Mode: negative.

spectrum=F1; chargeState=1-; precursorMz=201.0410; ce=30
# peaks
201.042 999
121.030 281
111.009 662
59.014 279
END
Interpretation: The ion is C8H9O6-. RT 291 s.
Peaks:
59.014: C2H3O2-
111.009: C5H3O3- (loss of C3H6O3)
121.030: C7H5O2- (loss of CH4O4)
201.042: C8H9O6- (precursor)

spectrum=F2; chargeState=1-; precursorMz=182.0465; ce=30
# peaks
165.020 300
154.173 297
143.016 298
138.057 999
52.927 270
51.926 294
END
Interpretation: The ion is C8H8NO4-. RT 291 s.
Peaks:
138.057: C7H8NO2- (loss of CO2)
165.020: C8H5O4- (loss of NH3)

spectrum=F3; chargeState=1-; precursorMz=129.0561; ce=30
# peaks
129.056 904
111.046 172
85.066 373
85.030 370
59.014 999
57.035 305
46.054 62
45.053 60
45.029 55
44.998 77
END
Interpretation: The ion is C6H9O3-. RT 291 s.
Peaks:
44.998: CHO2- (loss of C5H8O)
57.035: C3H5O- (loss of C3H4O2)
59.014: C2H3O2- (loss of C4H6O)
85.030: C4H5O2- (loss of C2H4O)
85.066: C5H9O- (loss of CO2)
111.046: C6H7O2- (loss of H2O)
129.056: C6H9O3- (precursor)

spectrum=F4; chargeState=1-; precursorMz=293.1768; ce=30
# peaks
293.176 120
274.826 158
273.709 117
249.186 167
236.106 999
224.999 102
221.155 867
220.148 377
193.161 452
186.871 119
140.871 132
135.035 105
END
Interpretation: The ion is best explained as C17H25O4-. RT 291 s.
Peaks:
193.161: C13H21O-
220.148: C14H20O2-•
221.155: C14H21O2- (loss of C3H4O2)
236.106: C13H16O4-•
249.186: C16H25O2- (loss of CO2)
293.176: C17H25O4- (precursor)

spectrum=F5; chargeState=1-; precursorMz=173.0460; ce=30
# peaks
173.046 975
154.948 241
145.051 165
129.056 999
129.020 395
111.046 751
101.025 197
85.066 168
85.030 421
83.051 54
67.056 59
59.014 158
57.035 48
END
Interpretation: Likely formula C7H10O5 ([M-H]-, ion C7H9O5-). RT 292 s.
Peaks:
57.035: C3H5O-
59.014: C2H3O2-
67.056: C5H7-
83.051: C5H7O- (loss of C2H2O4)
85.030: C4H5O2- (loss of C3H4O3)
85.066: C5H9O- (loss of C2O4)
101.025: C4H5O3- (loss of C3H4O2)
111.046: C6H7O2- (loss of CH2O3)
129.020: C5H5O4- (loss of C2H4O)
129.056: C6H9O3- (loss of CO2)
145.051: C6H9O4- (loss of CO)
173.046: C7H9O5- (precursor)
Structure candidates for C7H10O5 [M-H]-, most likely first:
2-Oxoheptanedioic acid, O=C(O)CCCCC(=O)C(=O)O 0.30
C=C(C(=O)O)C(O)CCC(=O)O (in silico) 0.05
2-(2-oxoethyl)pentanedioic acid, O=CCC(CCC(=O)O)C(=O)O 0.04
O=C(O)CCC1OC(=O)CC1O (in silico) 0.03
not listed 0.58

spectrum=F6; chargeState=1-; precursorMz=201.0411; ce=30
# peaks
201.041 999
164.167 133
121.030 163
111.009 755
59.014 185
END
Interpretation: The ion is C8H9O6-. RT 295 s.
Peaks:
59.014: C2H3O2-
111.009: C5H3O3- (loss of C3H6O3)
121.030: C7H5O2- (loss of CH4O4)
201.041: C8H9O6- (precursor)

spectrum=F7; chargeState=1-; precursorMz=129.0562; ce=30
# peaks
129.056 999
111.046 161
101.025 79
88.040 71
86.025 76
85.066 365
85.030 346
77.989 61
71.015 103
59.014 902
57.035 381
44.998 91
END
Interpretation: The ion is C6H9O3-. RT 295 s.
Peaks:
44.998: CHO2- (loss of C5H8O)
57.035: C3H5O- (loss of C3H4O2)
59.014: C2H3O2- (loss of C4H6O)
71.015: C3H3O2- (loss of C3H6O)
85.030: C4H5O2- (loss of C2H4O)
85.066: C5H9O- (loss of CO2)
101.025: C4H5O3- (loss of C2H4)
111.046: C6H7O2- (loss of H2O)
129.056: C6H9O3- (precursor)

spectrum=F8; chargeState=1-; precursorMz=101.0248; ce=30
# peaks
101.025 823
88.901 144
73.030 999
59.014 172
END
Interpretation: The ion is C4H5O3-. RT 295 s.
Peaks:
59.014: C2H3O2- (loss of C2H2O)
73.030: C3H5O2- (loss of CO)
101.025: C4H5O3- (precursor)

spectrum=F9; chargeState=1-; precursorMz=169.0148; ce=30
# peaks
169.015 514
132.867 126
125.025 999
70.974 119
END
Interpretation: The ion is C7H5O5-. RT 295 s.
Peaks:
125.025: C6H5O3- (loss of CO2)
169.015: C7H5O5- (precursor)

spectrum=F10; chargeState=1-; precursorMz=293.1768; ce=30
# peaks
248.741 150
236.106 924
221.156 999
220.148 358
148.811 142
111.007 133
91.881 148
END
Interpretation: Likely formula C17H26O4 ([M-H]-, ion C17H25O4-). RT 296 s.
Peaks:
220.148: C14H20O2-•
221.156: C14H21O2- (loss of C3H4O2)
236.106: C13H16O4-•
Structure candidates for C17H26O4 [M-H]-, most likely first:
CC(C)(C)C1=CC(O)(CCC(=O)O)C=C(C(C)(C)C)C1=O 0.36
CCOC(=O)C1=CC(O)(C(C)(C)C)C(=O)C(C(C)(C)C)=C1 0.04
(3,5-ditert-butyl-4-hydroxyphenyl) 3-hydroxypropanoate, CC(C)(C)c1cc(OC(=O)CCO)cc(C(C)(C)C)c1O 0.04
not listed 0.56

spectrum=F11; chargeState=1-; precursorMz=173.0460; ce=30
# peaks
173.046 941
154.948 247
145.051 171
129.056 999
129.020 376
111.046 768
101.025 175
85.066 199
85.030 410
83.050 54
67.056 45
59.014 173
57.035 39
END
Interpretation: Likely formula C7H10O5 ([M-H]-, ion C7H9O5-). RT 296 s.
Peaks:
59.014: C2H3O2-
67.056: C5H7-
83.050: C5H7O- (loss of C2H2O4)
85.030: C4H5O2- (loss of C3H4O3)
85.066: C5H9O- (loss of C2O4)
101.025: C4H5O3- (loss of C3H4O2)
111.046: C6H7O2- (loss of CH2O3)
129.020: C5H5O4- (loss of C2H4O)
129.056: C6H9O3- (loss of CO2)
145.051: C6H9O4- (loss of CO)
173.046: C7H9O5- (precursor)
Structure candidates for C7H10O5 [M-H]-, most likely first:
2-Oxoheptanedioic acid, O=C(O)CCCCC(=O)C(=O)O 0.30
C=C(C(=O)O)C(O)CCC(=O)O (in silico) 0.05
2-(2-oxoethyl)pentanedioic acid, O=CCC(CCC(=O)O)C(=O)O 0.04
O=C(O)CCC1OC(=O)CC1O (in silico) 0.03
not listed 0.58

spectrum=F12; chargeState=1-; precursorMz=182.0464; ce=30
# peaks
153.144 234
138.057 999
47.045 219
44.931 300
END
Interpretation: Likely formula C8H9NO4 ([M-H]-, ion C8H8NO4-). RT 297 s.
Peaks:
138.057: C7H8NO2- (loss of CO2)
Structure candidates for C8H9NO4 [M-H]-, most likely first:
Dihydroxyphenylglycine, NC(C(=O)O)c1cc(O)cc(O)c1 0.30
not listed 0.70

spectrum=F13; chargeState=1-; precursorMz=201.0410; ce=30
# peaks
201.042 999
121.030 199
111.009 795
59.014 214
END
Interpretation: The ion is C8H9O6-. RT 299 s.
Peaks:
59.014: C2H3O2-
111.009: C5H3O3- (loss of C3H6O3)
121.030: C7H5O2- (loss of CH4O4)
201.042: C8H9O6- (precursor)

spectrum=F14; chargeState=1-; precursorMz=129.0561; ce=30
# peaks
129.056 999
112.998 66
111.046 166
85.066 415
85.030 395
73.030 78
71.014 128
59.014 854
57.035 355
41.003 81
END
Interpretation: The ion is C6H9O3-. RT 299 s.
Peaks:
41.003: C2HO- (loss of C4H8O2)
57.035: C3H5O- (loss of C3H4O2)
59.014: C2H3O2- (loss of C4H6O)
71.014: C3H3O2- (loss of C3H6O)
73.030: C3H5O2- (loss of C3H4O)
85.030: C4H5O2- (loss of C2H4O)
85.066: C5H9O- (loss of CO2)
111.046: C6H7O2- (loss of H2O)
129.056: C6H9O3- (precursor)

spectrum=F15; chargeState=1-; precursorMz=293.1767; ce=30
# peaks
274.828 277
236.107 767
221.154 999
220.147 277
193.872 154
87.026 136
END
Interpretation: Likely formula C17H26O4 ([M-H]-, ion C17H25O4-). RT 300 s.
Peaks:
220.147: C14H20O2-•
221.154: C14H21O2- (loss of C3H4O2)
236.107: C13H16O4-•
Structure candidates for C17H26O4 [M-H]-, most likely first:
CC(C)(C)C1=CC(O)(CCC(=O)O)C=C(C(C)(C)C)C1=O 0.36
CCOC(=O)C1=CC(O)(C(C)(C)C)C(=O)C(C(C)(C)C)=C1 0.04
(3,5-ditert-butyl-4-hydroxyphenyl) 3-hydroxypropanoate, CC(C)(C)c1cc(OC(=O)CCO)cc(C(C)(C)C)c1O 0.04
not listed 0.56

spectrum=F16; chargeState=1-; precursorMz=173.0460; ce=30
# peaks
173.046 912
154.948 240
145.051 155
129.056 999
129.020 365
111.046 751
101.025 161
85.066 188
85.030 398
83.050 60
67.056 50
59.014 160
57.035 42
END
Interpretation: Likely formula C7H10O5 ([M-H]-, ion C7H9O5-). RT 300 s.
Peaks:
57.035: C3H5O-
59.014: C2H3O2-
67.056: C5H7-
83.050: C5H7O- (loss of C2H2O4)
85.030: C4H5O2- (loss of C3H4O3)
85.066: C5H9O- (loss of C2O4)
101.025: C4H5O3- (loss of C3H4O2)
111.046: C6H7O2- (loss of CH2O3)
129.020: C5H5O4- (loss of C2H4O)
129.056: C6H9O3- (loss of CO2)
145.051: C6H9O4- (loss of CO)
173.046: C7H9O5- (precursor)
Structure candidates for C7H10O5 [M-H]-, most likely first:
2-Oxoheptanedioic acid, O=C(O)CCCCC(=O)C(=O)O 0.30
C=C(C(=O)O)C(O)CCC(=O)O (in silico) 0.05
2-(2-oxoethyl)pentanedioic acid, O=CCC(CCC(=O)O)C(=O)O 0.04
O=C(O)CCC1OC(=O)CC1O (in silico) 0.03
not listed 0.58

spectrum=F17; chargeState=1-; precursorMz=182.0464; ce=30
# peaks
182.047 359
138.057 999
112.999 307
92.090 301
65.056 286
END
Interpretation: Likely formula C8H9NO4 ([M-H]-, ion C8H8NO4-). RT 301 s.
Peaks:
138.057: C7H8NO2- (loss of CO2)
182.047: C8H8NO4- (precursor)
Structure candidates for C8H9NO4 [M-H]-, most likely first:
Dihydroxyphenylglycine, NC(C(=O)O)c1cc(O)cc(O)c1 0.30
not listed 0.70

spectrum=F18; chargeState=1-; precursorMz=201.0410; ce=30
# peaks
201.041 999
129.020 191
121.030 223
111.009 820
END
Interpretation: The ion is C8H9O6-. RT 303 s.
Peaks:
111.009: C5H3O3- (loss of C3H6O3)
121.030: C7H5O2- (loss of CH4O4)
129.020: C5H5O4- (loss of C3H4O2)
201.041: C8H9O6- (precursor)
Structure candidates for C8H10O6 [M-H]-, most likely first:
3-ethoxycarbonylpent-2-enedioic acid, CCOC(=O)C(=CC(=O)O)CC(=O)O 0.17
not listed 0.83

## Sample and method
Sample origin: Acinetobacter johnsonii
MS platform: Thermo Orbitrap Exploris 120
Strain: isolate F22
Group: psychrophile
Treatment: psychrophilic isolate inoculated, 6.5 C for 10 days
Method: negative ion mode
Material: sterilized milk culture
Sample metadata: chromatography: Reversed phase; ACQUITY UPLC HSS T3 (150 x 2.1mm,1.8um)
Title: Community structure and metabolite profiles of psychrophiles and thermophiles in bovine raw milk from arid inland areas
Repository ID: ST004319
